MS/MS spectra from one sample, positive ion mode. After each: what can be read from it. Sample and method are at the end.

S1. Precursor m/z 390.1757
390.1810 56 C17H28NO9+ precursor
211.0967 135 C11H15O4+
193.0860 640 C11H13O3+
167.0342 39
161.0597 999 C10H9O2+
149.0235 179 C8H5O3+
133.0648 488 C9H9O+
119.0494 75 C8H7O+
115.0545 97 C9H7+
105.0702 363 C8H9+
98.0968 39
97.0287 46 C5H5O2+
95.0504 44
91.0547 61 C7H7+
86.0971 95
85.0292 159 C4H5O2+
72.0816 56
70.0659 51
65.9806 39
Result: Composition C17H28NO9+; not identified further. CE 27.5.

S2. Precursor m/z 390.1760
211.0968 101 C11H15O4+
194.0888 32
193.0860 999 C11H13O3+
175.0754 102 C11H11O2+
165.0913 41 C10H13O2+
159.0922 20
151.0745 23
150.0628 25
149.0599 446 C9H9O2+
149.0230 93 C8H5O3+
147.0441 117 C9H7O2+
137.0602 22
133.0652 23
127.0383 20
123.0444 130 C7H7O2+
121.0649 56 C8H9O+
97.0290 35
86.0972 21
85.0289 110 C4H5O2+
84.0816 22
71.0864 26
70.0657 20
69.0340 22
Result: Likely formula C17H24O9 ([M+NH4]+, ion C17H28NO9+). CE 27.5.

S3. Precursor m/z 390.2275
390.2273 999 C22H32NO5+ precursor
316.1913 27 C19H26NO3+ (C3H6O2 lost)
292.1902 71 C17H26NO3+ (C5H6O2 lost)
264.1958 29 C16H26NO2+
236.1646 59 C14H22NO2+
221.1178 21 C13H17O3+
182.1175 51 C10H16NO2+
168.1023 19 C9H14NO2+
166.1591 21 C11H20N+
150.0915 22
149.0234 22
137.0598 84 C8H9O2+
136.1121 18
124.0883 11
122.0967 26
111.0807 11
109.0651 12
107.0860 14 C8H11+
97.0288 13
96.0813 10
93.0704 13
84.0814 10
81.0705 35 C6H9+
80.0501 14
71.0498 15 C4H7O+
70.0659 30 C4H8N+
69.0343 31 C4H5O+
55.0550 10
Result: Level 3: C22H31NO5 | [M+H]+ | CC1=CC(C2OC3CCCN4C(C5CC(C)C(=O)O5)CCC4C3C2C)OC1=O or isomer. Class: Alkaloids and derivatives > Stemona alkaloids. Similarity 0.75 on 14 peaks. CE 27.5.

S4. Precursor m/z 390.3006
390.3014 999 C24H40NO3+ precursor
372.2899 196 C24H38NO2+ (H2O lost)
330.2791 71 C22H36NO+ (C2H4O2 lost)
312.2684 98 C22H34N+ (C2H6O3 lost)
170.1176 265 C9H16NO2+
155.0106 47
143.0862 34 C11H11+
135.1173 40 C10H15+
131.0857 208 C10H11+
128.1071 157 C7H14NO+
121.1018 50 C9H13+
117.0702 148 C9H9+
110.0970 37 C7H12N+
109.1017 46 C8H13+
107.0861 53 C8H11+
105.0703 64 C8H9+
98.9849 40
95.0860 110 C7H11+
93.0704 64 C7H9+
91.0548 313 C7H7+
84.0814 188 C5H10N+
81.0706 99 C6H9+
79.0549 60 C6H7+
74.0609 215 C3H8NO+
69.0706 87 C5H9+
67.0551 113 C5H7+
58.0661 77 C3H8N+
55.0551 47 C4H7+
Result: Composition C24H40NO3+; not identified further. CE 27.5.

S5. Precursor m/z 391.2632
223.1478 287 C17H19+
221.1314 328
209.1321 301 C16H17+
197.1319 301 C15H17+
195.1161 315
183.1170 342 C14H15+
181.1011 287 C14H13+
171.1167 274 C13H15+
169.1012 397 C13H13+
159.0808 274 C11H11O+
157.1012 616 C12H13+
155.0851 315 C12H11+
145.1014 753 C11H13+
143.0857 520 C11H11+
133.1012 383 C10H13+
131.0852 369 C10H11+
129.0699 342 C10H9+
121.1011 383 C9H13+
119.0859 821 C9H11+
117.0698 315 C9H9+
107.0856 383 C8H11+
105.0704 999 C8H9+
95.0860 260 C7H11+
95.0497 739 C6H7O+
93.0704 629 C7H9+
91.0548 479 C7H7+
81.0706 725 C6H9+
79.0547 342 C6H7+
Result: Tentative composition C27H35O2+. CE 27.5.

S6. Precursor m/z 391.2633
373.2503 364
211.1485 313 C16H19+
209.1330 288 C16H17+
197.1322 361 C15H17+
195.1167 279 C15H15+
193.1011 316 C15H13+
183.1165 334 C14H15+
181.1012 288 C14H13+
173.1325 291 C13H17+
171.1171 310 C13H15+
157.1014 653 C12H13+
149.0235 437
145.1011 832 C11H13+
143.0858 680 C11H11+
142.0775 291 C11H10+•
133.1014 273 C10H13+
131.0858 307 C10H11+
121.1015 425 C9H13+
119.0858 999 C9H11+
109.0653 282 C7H9O+
107.0857 385 C8H11+
105.0702 917 C8H9+
95.0861 389 C7H11+
95.0496 683 C6H7O+
93.0704 686 C7H9+
91.0549 552 C7H7+
81.0705 656 C6H9+
79.0548 443 C6H7+
Result: Tentative composition C27H35O2+. CE 27.5.

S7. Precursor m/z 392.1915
374.2906 21
249.1596 30
214.1148 37
213.1121 999 C11H17O4+
195.1017 225 C11H15O3+
180.0777 21
168.0736 39
167.0703 906 C9H11O3+
163.0753 330 C10H11O2+
154.0623 24
150.0275 28
149.0591 29
149.0233 85 C8H5O3+
144.1021 23
136.0757 24
135.0804 116 C9H11O+
123.0441 44 C7H7O2+
120.0811 24
116.0705 28
107.0495 420 C7H7O+
105.0701 44 C8H9+
103.0549 20
86.0969 46
85.0291 84 C4H5O2+
70.0658 88
69.0344 21
Result: Composition C17H30NO9+; not identified further. Likely class: Organooxygen compounds. CE 27.5.

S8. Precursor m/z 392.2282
374.2690 93
233.1649 104
227.1759 54
214.1523 51
213.1485 999 C12H21O3+
199.1805 112
195.1380 154 C12H19O2+
177.1272 61 C12H17O+
159.1167 50 C12H15+
149.1326 53 C11H17+
135.1169 940 C10H15+
133.1013 188 C10H13+
125.0602 50 C7H9O2+
123.0444 133 C7H7O2+
120.0811 294
107.0860 157 C8H11+
105.0702 50 C8H9+
98.0970 151
97.0652 55 C6H9O+
95.0861 71 C7H11+
93.0705 407 C7H9+
91.0547 146 C7H7+
86.0971 491
81.0706 139 C6H9+
79.0549 212 C6H7+
72.0816 56
69.0707 74 C5H9+
67.0551 131 C5H7+
Result: Composition C18H34NO8+; not identified further. CE 27.5.

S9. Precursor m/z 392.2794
392.2799 999 C23H38NO4+ precursor
374.2690 55 C23H36NO3+ (H2O lost)
361.8345 23
238.7302 19
163.0755 22 C10H11O2+
150.0271 24
149.0602 60 C9H9O2+
149.0238 85 C8H5O3+
144.1026 38 C7H14NO2+
142.1229 45 C8H16NO+
123.0443 195 C7H7O2+
98.0968 113 C6H12N+
97.0652 31 C6H9O+
95.0860 36 C7H11+
95.0500 26 C6H7O+
93.0707 25 C7H9+
84.0816 21 C5H10N+
83.0495 21 C5H7O+
79.0550 32 C6H7+
72.0815 77 C4H10N+
67.0550 42 C5H7+
57.0344 45 C3H5O+
55.0550 40 C4H7+
Result: Composition C23H38NO4+; not identified further. CE 27.5.

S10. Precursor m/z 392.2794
392.2794 999 C23H38NO4+ precursor
374.2683 41 C23H36NO3+ (H2O lost)
217.1227 17
175.0751 17
163.0756 40 C10H11O2+
161.0596 27 C10H9O2+
149.0599 103 C9H9O2+
149.0231 20 C8H5O3+
142.1228 85 C8H16NO+
135.0439 32 C8H7O2+
123.0443 447 C7H7O2+
107.0499 15
99.0810 18 C6H11O+
98.0970 157 C6H12N+
97.0652 27 C6H9O+
95.0860 26 C7H11+
95.0497 18 C6H7O+
93.0704 16
91.0547 15
86.0969 17
81.0705 43 C6H9+
79.0549 29 C6H7+
72.0815 60 C4H10N+
72.0450 15
69.0706 18 C5H9+
67.0550 42 C5H7+
57.0344 40 C3H5O+
55.0551 17
Result: Composition C23H38NO4+; not identified further. CE 27.5.

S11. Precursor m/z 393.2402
239.2368 92 C16H31O+
195.1229 72
155.0104 999 C3H8O5P+
137.1323 21
123.1171 49 C9H15+
109.1016 110 C8H13+
98.9847 633 H4O4P+
97.1017 50 C7H13+
95.0861 257 C7H11+
89.0603 74 C4H9O2+
85.1018 141 C6H13+
83.0862 122 C6H11+
81.0706 171 C6H9+
71.0863 248 C5H11+
69.0708 79 C5H9+
67.0551 122 C5H7+
57.0708 358 C4H9+
57.0343 57 C3H5O+
55.0551 53 C4H7+
Result: Composition C19H38O6P+; not identified further. Likely class: Glycerophospholipids. CE 27.5.
Structure candidates for C19H37O6P [M+H]+, most likely first: CPA(16:0/0:0), CCCCCCCCCCCCCCCC(=O)OCC1COP(=O)(O)O1 (30%) | not listed (70%)

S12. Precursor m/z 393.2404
239.2373 97 C16H31O+
195.1236 48
155.0104 999 C3H8O5P+
137.1319 28
123.1171 58 C9H15+
109.1015 99 C8H13+
98.9847 646 H4O4P+
97.1018 56 C7H13+
95.0861 237 C7H11+
89.0603 43 C4H9O2+
85.1018 147 C6H13+
83.0862 108 C6H11+
81.0706 180 C6H9+
71.0863 266 C5H11+
69.0707 65 C5H9+
67.0551 132 C5H7+
57.0708 366 C4H9+
57.0344 46 C3H5O+
55.0551 52 C4H7+
Result: Composition C19H38O6P+; not identified further. Likely class: Glycerophospholipids. CE 27.5.
Structure candidates for C19H37O6P [M+H]+, most likely first: CPA(16:0/0:0), CCCCCCCCCCCCCCCC(=O)OCC1COP(=O)(O)O1 (30%) | not listed (70%)

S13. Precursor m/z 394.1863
311.1273 118 C19H19O4+ (CH9NO3 lost)
309.1122 166 C19H17O4+ (CH11NO3 lost)
205.0867 198 C12H13O3+
201.1233 476
193.0865 93 C11H13O3+
187.0755 137 C12H11O2+
179.0702 403 C10H11O3+
175.0755 243 C11H11O2+
163.0754 170 C10H11O2+
162.0673 170 C10H10O2+•
161.0597 434 C10H9O2+
156.1021 113 C8H14NO2+
151.0753 365 C9H11O2+
149.0598 144 C9H9O2+
147.0442 302 C9H7O2+
137.0597 999 C8H9O2+
133.0652 137 C9H9O+
131.0493 486 C9H7O+
120.0811 145
119.0495 618 C8H7O+
109.0654 96 C7H9O+
107.0494 89 C7H7O+
105.0703 149 C8H9+
103.0549 292 C8H7+
96.0811 76
91.0548 428 C7H7+
88.0397 79
86.0971 289
Result: Composition C20H28NO7+; not identified further. CE 27.5.

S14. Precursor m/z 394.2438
376.2862 100
216.1686 55
215.1642 999 C12H23O3+
197.1535 114 C12H21O2+
179.1431 155 C12H19O+
161.1327 140 C12H17+
137.1325 782 C10H17+
135.1168 103 C10H15+
133.1012 48 C10H13+
123.0442 129 C7H7O2+
119.0858 69 C9H11+
109.1016 46 C8H13+
105.0705 62 C8H9+
105.0340 65 C7H5O+
98.0970 117
97.0656 47 C6H9O+
95.0860 392 C7H11+
95.0499 37
93.0704 63 C7H9+
91.0548 100 C7H7+
85.0291 66 C4H5O2+
81.0705 532 C6H9+
79.0550 66 C6H7+
72.0815 109
69.0708 59 C5H9+
67.0550 256 C5H7+
57.0343 39
55.0551 76 C4H7+
Result: Likely formula C18H32O8 ([M+NH4]+, ion C18H36NO8+). CE 27.5.

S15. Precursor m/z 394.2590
394.2578 999 C22H36NO5+ precursor
377.2523 20
376.2480 285 C22H34NO4+ (H2O lost)
376.2029 18
365.1025 23
351.1222 21
347.0913 13
336.0975 17
332.2574 133
320.1045 22
319.0961 63
304.2622 14
138.1272 17 C9H16N+
121.0298 14
110.0970 16 C7H12N+
107.0482 13
95.0860 25 C7H11+
84.0814 154 C5H10N+
81.0703 43 C6H9+
72.0815 26 C4H10N+
70.0658 23 C4H8N+
69.0707 16 C5H9+
67.0550 33 C5H7+
58.0658 53 C3H8N+
56.0502 27 C3H6N+
55.0551 23 C4H7+
Result: Composition C22H36NO5+; not identified further. CE 27.5.

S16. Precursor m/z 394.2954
394.2954 999 C23H40NO4+ precursor
376.2854 42 C23H38NO3+ (H2O lost)
319.0965 15
215.1642 22 C12H23O3+
163.0754 149 C10H11O2+
149.0598 74 C9H9O2+
142.1227 80 C8H16NO+
137.1326 19
135.0806 15
124.0477 13
123.0442 491 C7H7O2+
113.0963 23 C7H13O+
109.1015 17
107.0858 16
107.0495 13
99.0809 37 C6H11O+
98.0969 154 C6H12N+
97.0654 39 C6H9O+
95.0860 59 C7H11+
95.0496 18
93.0704 25 C7H9+
81.0705 85 C6H9+
79.0549 34 C6H7+
72.0815 50 C4H10N+
69.0707 48 C5H9+
67.0551 69 C5H7+
57.0344 61 C3H5O+
55.0551 16
Result: Composition C23H40NO4+; not identified further. CE 27.5.

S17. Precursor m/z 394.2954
394.2954 999 C23H40NO4+ precursor
376.2854 42 C23H38NO3+ (H2O lost)
319.0965 15
215.1642 22 C12H23O3+
163.0754 149 C10H11O2+
149.0598 74 C9H9O2+
142.1227 80 C8H16NO+
137.1326 19
135.0806 15
124.0477 13
123.0442 491 C7H7O2+
113.0963 23 C7H13O+
109.1015 17
107.0858 16
107.0495 13
99.0809 37 C6H11O+
98.0969 154 C6H12N+
97.0654 39 C6H9O+
95.0860 59 C7H11+
95.0496 18
93.0704 25 C7H9+
81.0705 85 C6H9+
79.0549 34 C6H7+
72.0815 50 C4H10N+
69.0707 48 C5H9+
67.0551 69 C5H7+
57.0344 61 C3H5O+
55.0551 16
Result: Composition C23H40NO4+; not identified further. CE 27.5.

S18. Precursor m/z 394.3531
377.3262 645 C21H45O5+ (NH3 lost)
336.1012 41
319.0968 86
257.8030 41
195.1229 968 C8H19O5+
177.1124 143
156.0133 75
155.0105 238
151.9917 41
151.0969 71 C6H15O4+
133.0862 414
113.1332 55 C8H17+
107.0708 62 C4H11O3+
98.9848 141
95.0860 55 C7H11+
93.1137 36
89.0603 816
85.1019 470 C6H13+
81.0705 45 C6H9+
80.9487 41
71.0863 784 C5H11+
69.0707 70 C5H9+
57.0708 999 C4H9+
55.0550 43 C4H7+
Result: Likely formula C21H44O5 ([M+NH4]+, ion C21H48NO5+). CE 27.5.
Structure candidates for C21H44O5 [M+NH4]+, most likely first: 2-[2-[2-(2-tridecoxyethoxy)ethoxy]ethoxy]ethanol, CCCCCCCCCCCCCOCCOCCOCCOCCO (30%) | 2-[2-[2-[2-(11-methyldodecoxy)ethoxy]ethoxy]ethoxy]ethanol, CC(C)CCCCCCCCCCOCCOCCOCCOCCO (5%) | not listed (65%)

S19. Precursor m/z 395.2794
395.2794 999 C23H39O5+ precursor
303.2321 395 C20H31O2+ (C3H8O3 lost)
275.2376 36 C19H31O+
205.1586 52 C14H21O+
179.1431 441 C12H19O+
177.1273 52 C12H17O+
149.0961 48 C10H13O+
145.1014 35 C11H13+
135.1166 32 C10H15+
135.0805 99 C9H11O+
133.1013 35 C10H13+
131.0857 36 C10H11+
123.0807 321 C8H11O+
121.1014 55 C9H13+
119.0855 62 C9H11+
109.1015 59 C8H13+
109.0652 121 C7H9O+
107.0859 53 C8H11+
105.0704 41 C8H9+
95.0861 113 C7H11+
93.0705 95 C7H9+
91.0548 73 C7H7+
83.0862 38 C6H11+
81.0706 110 C6H9+
79.0549 52 C6H7+
69.0708 50 C5H9+
67.0551 93 C5H7+
55.0552 57 C4H7+
Result: Level 3: related to MG 18:3, with +C2H2O (+42.0106 Da). Formula C23H38O5, [M+H]+. The link is tentative. CE 27.5.

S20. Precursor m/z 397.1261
397.1259 999 C20H22NaO7+ precursor
379.1167 35 C20H20NaO6+ (H2O lost)
367.1142 37
292.9735 10
248.1207 10
242.9660 13
218.0549 36
210.8148 9
210.1478 13
203.2376 9
203.0651 18
202.0600 394 C10H11NaO3+•
201.0523 47 C10H10NaO3+
187.0369 29 C9H8NaO3+
100.1126 32
80.9483 27
55.0551 11
Result: Likely formula C20H22O7 ([M+Na]+, ion C20H22NaO7+). CE 27.5.
Structure candidates for C20H22O7 [M+Na]+, most likely first: COc1cc(C(=O)C(CO)Oc2ccc(C=CCO)cc2OC)ccc1O (in silico) (20%) | not listed (80%)

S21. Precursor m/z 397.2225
397.2218 170 C21H33O7+ precursor
236.1727 65
235.1693 999 C15H23O2+
217.1588 361 C15H21O+
175.1479 96 C13H19+
175.1119 242 C12H15O+
161.0962 152 C11H13O+
147.1168 50 C11H15+
147.0805 369 C10H11O+
139.0753 43 C8H11O2+
133.1013 134 C10H13+
133.0650 94 C9H9O+
125.0963 67 C8H13O+
123.0807 65 C8H11O+
119.0859 200 C9H11+
111.0809 97 C7H11O+
107.0859 82 C8H11+
105.0703 103 C8H9+
97.0289 50 C5H5O2+
95.0861 69 C7H11+
93.0704 61 C7H9+
91.0548 75 C7H7+
85.0655 71 C5H9O+
85.0291 182 C4H5O2+
83.0862 48 C6H11+
69.0706 44 C5H9+
69.0342 69 C4H5O+
67.0551 58 C5H7+
Result: Likely formula C21H32O7 ([M+H]+, ion C21H33O7+). CE 27.5.

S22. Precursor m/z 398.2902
367.2478 228 C21H35O5+ (CH5N lost)
350.2403 64
349.2373 999 C21H33O4+ (CH7NO lost)
293.2117 88 C18H29O3+
275.2007 612
257.1895 70
163.1119 40 C11H15O+
159.1169 61 C12H15+
149.0965 47 C10H13O+
147.1169 60 C11H15+
145.1009 76 C11H13+
133.1012 100 C10H13+
131.0856 98 C10H11+
121.1014 62 C9H13+
121.0651 59 C8H9O+
119.0857 65 C9H11+
109.0652 53 C7H9O+
107.0858 63 C8H11+
105.0702 106 C8H9+
95.0863 69 C7H11+
93.0704 116 C7H9+
91.0547 87 C7H7+
83.0497 40 C5H7O+
81.0706 121 C6H9+
79.0548 90 C6H7+
69.0705 63 C5H9+
67.0551 90 C5H7+
55.0550 54 C4H7+
Result: Likely formula C22H36O5 ([M+NH4]+, ion C22H40NO5+). CE 27.5.

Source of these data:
Source given for the study: Pinellia ternata
Instrument: Q Exactive
Dataset: Reference metabolome of Pinellia ternata, several tissues, redundant spectra removed
